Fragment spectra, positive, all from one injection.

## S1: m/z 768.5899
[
184.0723 / 999 C5H15NO4P+,
185.0753 / 59,
385.2771 / 24,
625.5184 / 63,
626.5151 / 44 C33H73NO7P+ (loss of C11H10),
766.5736 / 24,
768.5878 / 216 precursor
]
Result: Lipid: PC O-36:4 (C44H82NO7P, [M+H]+). Only the total of carbons and double bonds is known. It comes off at 340 s.

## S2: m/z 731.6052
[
124.9985 / 31,
184.0385 / 23,
184.0732 / 999 C5H15NO4P+,
185.0762 / 117,
337.2777 / 65,
392.2889 / 22,
562.3586 / 26,
563.4239 / 24,
564.4455 / 37,
729.5609 / 32,
731.6016 / 177 precursor
]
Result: Level 3: SM 36:1;O2 | C41H83N2O6P | [M+H]+. Only the total of carbons and double bonds is known. It comes off at 336 s.

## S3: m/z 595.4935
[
97.0991 / 169,
139.1133 / 215 C9H15O+,
185.1146 / 179,
203.1268 / 349 C10H19O4+,
279.2340 / 290 C18H31O2+,
391.3609 / 246 C26H47O2+,
405.3696 / 185 C27H49O2+ (loss of C9H18O4),
435.3482 / 190 C27H47O4+ (loss of C9H20O2),
557.4547 / 175,
559.4731 / 357 C36H63O4+ (loss of 2 H2O),
560.4705 / 252,
561.4817 / 364,
575.4648 / 290,
577.4854 / 999 C36H65O5+ (loss of H2O),
578.4880 / 265,
579.4948 / 243,
592.4660 / 761,
593.4726 / 396
]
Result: Best ion formula, uncertain: C36H67O6+. It comes off at 340 s.

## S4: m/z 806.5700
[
184.0727 / 999 C5H15NO4P+,
185.0757 / 55,
623.4937 / 25,
804.5373 / 23,
806.5677 / 277 precursor
]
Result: phosphatidylcholine; PC 38:6; C46H80NO8P; [M+H]+. Only the total of carbons and double bonds is known. It comes off at 344 s.

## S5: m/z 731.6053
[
124.9991 / 24,
184.0722 / 999 C5H15NO4P+,
185.0746 / 60,
278.9022 / 27,
333.0930 / 24,
337.2710 / 114,
338.2861 / 23,
339.2509 / 35,
339.2867 / 36,
392.2911 / 59,
563.4304 / 91,
564.4288 / 29,
728.5789 / 30,
728.6450 / 24,
729.4376 / 27,
729.5420 / 42,
729.5854 / 72,
731.6078 / 190 precursor
]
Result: [M+H]+ of SM 36:1;O2, C41H83N2O6P (rule-based lipid annotation). It comes off at 335 s.

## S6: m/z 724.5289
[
181.0667 / 89 C13H9O+,
184.0724 / 316 C5H15NO4P+,
192.1810 / 110,
201.1618 / 152 C15H21+,
279.2703 / 185 C19H35O+,
337.2791 / 112,
361.2776 / 999,
362.2779 / 504 C19H41NO3P+,
364.2613 / 527,
365.2609 / 158,
388.3542 / 99,
583.5103 / 181 C39H67O3+ (loss of C2H8NO4P),
584.5103 / 192,
631.1315 / 148,
667.4556 / 91,
685.4306 / 116,
721.5575 / 103,
724.5364 / 411
]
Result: Ion formula C41H75NO7P+; adduct and structure open. Class: Glycerophospholipids. It comes off at 343 s.

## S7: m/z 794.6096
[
184.0728 / 999 C5H15NO4P+,
185.0788 / 58,
433.2957 / 23,
437.1987 / 38,
791.5542 / 27,
792.5688 / 52,
794.6024 / 239 precursor
]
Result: [M+H]+ of PC O-38:5, C46H84NO7P (rule-based lipid annotation). Only the total of carbons and double bonds is known. It comes off at 335 s.

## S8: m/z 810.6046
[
124.9995 / 38,
184.0730 / 999 C5H15NO4P+,
185.0775 / 87,
186.0765 / 34,
806.5668 / 73,
807.5754 / 105,
808.5783 / 85,
810.5978 / 318 precursor
]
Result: Level 3: PC 38:4 | C46H84NO8P | [M+H]+. Sum composition; the individual chains are not resolved. It comes off at 340 s.

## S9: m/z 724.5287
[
129.0510 / 59,
157.1009 / 51 C12H13+,
203.1805 / 111 C15H23+,
266.2812 / 95 C18H36N+,
269.2233 / 65 C20H29+,
279.2672 / 165 C19H35O+,
337.2798 / 80,
361.2757 / 999 C23H37O3+,
362.2766 / 202,
363.2813 / 133,
364.2596 / 376,
365.2635 / 76,
484.2840 / 62 C25H43NO6P+,
583.5110 / 259 C39H67O3+ (loss of C2H8NO4P),
584.5223 / 110,
659.4153 / 63,
693.1361 / 52,
724.5344 / 419 precursor
]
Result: Ion C41H75NO7P+, likely [M+H]+ of C41H74NO7P; structure open. Class: Glycerophospholipids. It comes off at 348 s.

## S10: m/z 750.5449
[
184.0740 / 439,
219.1924 / 80,
361.2728 / 999 C23H37O3+,
362.2820 / 200,
363.2847 / 87,
364.2652 / 231,
385.2693 / 122,
390.2748 / 480,
393.1837 / 84,
465.3153 / 87 C27H46O4P+,
485.2800 / 79,
547.4711 / 111 C35H63O4+,
609.5256 / 411 C41H69O3+ (loss of C2H8NO4P),
610.5223 / 223,
747.5001 / 106,
748.5114 / 106,
748.5462 / 97,
750.5466 / 642 precursor
]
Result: Ion formula C43H77NO7P+; adduct and structure open. Class: Glycerophospholipids. It comes off at 348 s.

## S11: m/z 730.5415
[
104.1025 / 29,
184.0730 / 999 C5H15NO4P+,
185.0756 / 96,
337.2737 / 64 C21H37O3+,
338.2748 / 29,
392.2948 / 24,
693.1516 / 33,
727.5535 / 39,
730.5381 / 192 precursor
]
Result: Lipid: PC 32:2 (C40H76NO8P, [M+H]+). It comes off at 349 s.

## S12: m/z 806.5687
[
184.0723 / 999 C5H15NO4P+,
185.0758 / 78,
623.4955 / 31,
747.4930 / 32,
806.5702 / 299 precursor
]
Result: Ion C46H81NO8P+, likely [M+H]+ of C46H80NO8P; structure open. Class: Glycerophospholipids. It comes off at 342 s.

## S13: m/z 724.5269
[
175.1453 / 49,
184.0709 / 147,
201.1625 / 38,
203.1764 / 49,
266.2829 / 61 C18H36N+,
269.2301 / 42,
279.2687 / 59 C19H35O+,
330.2790 / 52 C22H36NO+,
337.2709 / 69 C21H37O3+,
361.2734 / 999 C23H37O3+,
362.2792 / 240,
364.2618 / 382,
365.2590 / 53,
438.3042 / 43,
484.2863 / 70 C25H43NO6P+,
583.5073 / 177 C39H67O3+ (loss of C2H8NO4P),
584.5155 / 38,
724.5291 / 423 precursor
]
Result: Ion formula C41H75NO7P+; adduct and structure open. Class: Glycerophospholipids. It comes off at 350 s.

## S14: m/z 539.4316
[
111.0434 / 146 C6H7O2+,
147.1156 / 145 C11H15+,
175.1483 / 156 C13H19+,
223.1695 / 241 C14H23O2+,
263.2360 / 176 C18H31O+,
343.2598 / 188,
379.2850 / 164 C23H39O4+ (loss of C9H20O2),
391.3547 / 306 C26H47O2+ (loss of C6H12O4),
405.3791 / 208,
457.4063 / 135 C31H53O2+ (loss of CH6O4),
467.3911 / 197 C32H51O2+ (loss of H8O4),
485.4006 / 129 C32H53O3+ (loss of 3 H2O),
503.4107 / 999 C32H55O4+ (loss of 2 H2O),
504.4182 / 197,
521.4213 / 990 C32H57O5+ (loss of H2O),
522.4265 / 279,
523.4316 / 122,
537.4141 / 323
]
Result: Best ion formula, uncertain: C32H59O6+. It comes off at 324 s.

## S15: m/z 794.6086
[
184.0723 / 999 C5H15NO4P+,
185.0770 / 60,
437.1952 / 98,
608.5089 / 22,
666.1312 / 20,
733.5150 / 27,
735.4882 / 23,
753.4736 / 26,
772.5645 / 23,
790.5808 / 38,
792.5958 / 119,
794.6047 / 540 precursor
]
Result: Level 3: PC O-38:5 | C46H84NO7P | [M+H]+. It comes off at 335 s.

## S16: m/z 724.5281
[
121.0981 / 30,
135.1174 / 35,
171.1078 / 30,
184.0737 / 90,
203.1776 / 63 C15H23+,
269.2279 / 88 C20H29+,
279.2677 / 69 C19H35O+,
280.2734 / 52,
330.2841 / 39,
361.2751 / 999 C23H37O3+,
362.2765 / 258,
364.2630 / 435,
365.2674 / 44,
366.2727 / 43 C18H41NO4P+,
484.2826 / 82 C25H43NO6P+,
583.5142 / 150 C39H67O3+ (loss of C2H8NO4P),
584.5111 / 190 C35H71NO3P+ (loss of C6H4O4),
724.5312 / 341 precursor
]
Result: Ion formula C41H75NO7P+; adduct and structure open. Class: Glycerophospholipids. It comes off at 348 s.

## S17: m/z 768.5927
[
184.0725 / 999 C5H15NO4P+,
185.0767 / 59,
186.0793 / 28,
263.2627 / 22,
339.1607 / 23,
385.2682 / 25,
625.5181 / 99,
626.5154 / 57 C33H73NO7P+ (loss of C11H10),
627.5407 / 22,
766.5343 / 56,
766.5772 / 59,
768.5883 / 435 precursor
]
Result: ether phosphatidylcholine; PC O-36:4; C44H82NO7P; [M+H]+. Only the total of carbons and double bonds is known. It comes off at 338 s.

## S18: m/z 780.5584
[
184.0725 / 999 C5H15NO4P+,
185.0741 / 48,
186.0765 / 21,
597.4933 / 24,
617.4821 / 20,
780.5537 / 339 precursor
]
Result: Fragments are those of a phosphatidylcholine. Mass fits PC 36:5, C44H78NO8P, as [M+H]+. Sum composition; the individual chains are not resolved. It comes off at 349 s.

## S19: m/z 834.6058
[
184.0728 / 999 C5H15NO4P+,
185.0765 / 88,
524.3737 / 20,
830.5844 / 21,
831.5725 / 31,
832.5880 / 42,
834.6009 / 446 precursor
]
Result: [M+H]+ of PC 40:6, C48H84NO8P (rule-based lipid annotation). Sum composition; the individual chains are not resolved. It comes off at 324 s.

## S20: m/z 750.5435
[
121.1018 / 94 C9H13+,
184.0724 / 281 C5H15NO4P+,
203.1797 / 173 C15H23+,
361.2728 / 999 C23H37O3+,
362.2798 / 260 C19H41NO3P+,
385.2774 / 217,
390.2348 / 60,
390.2775 / 417,
391.2854 / 55 C24H39O4+,
464.3057 / 56,
484.2803 / 83 C25H43NO6P+,
493.1212 / 72,
609.5263 / 397 C41H69O3+ (loss of C2H8NO4P),
610.5265 / 256,
613.5220 / 69 C40H69O4+ (loss of C3H8NO3P),
747.5093 / 87,
748.5120 / 84,
750.5477 / 295 precursor
]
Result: Ion formula C43H77NO7P+; adduct and structure open. Class: Glycerophospholipids. It comes off at 349 s.

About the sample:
Source: Homo sapiens
Instrument: maXis
Preparation in this study: Blood plasma untargeted LC-MS/MS on a maXis qTOF, positive mode.
Clinical group: before antibiotics
Method: LC-MS/MS positive mode maXis
Time: 005 min after dosing
Treatment: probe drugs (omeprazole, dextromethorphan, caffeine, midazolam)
Material: blood plasma
Dataset: INN - Drug Metabolism Blood
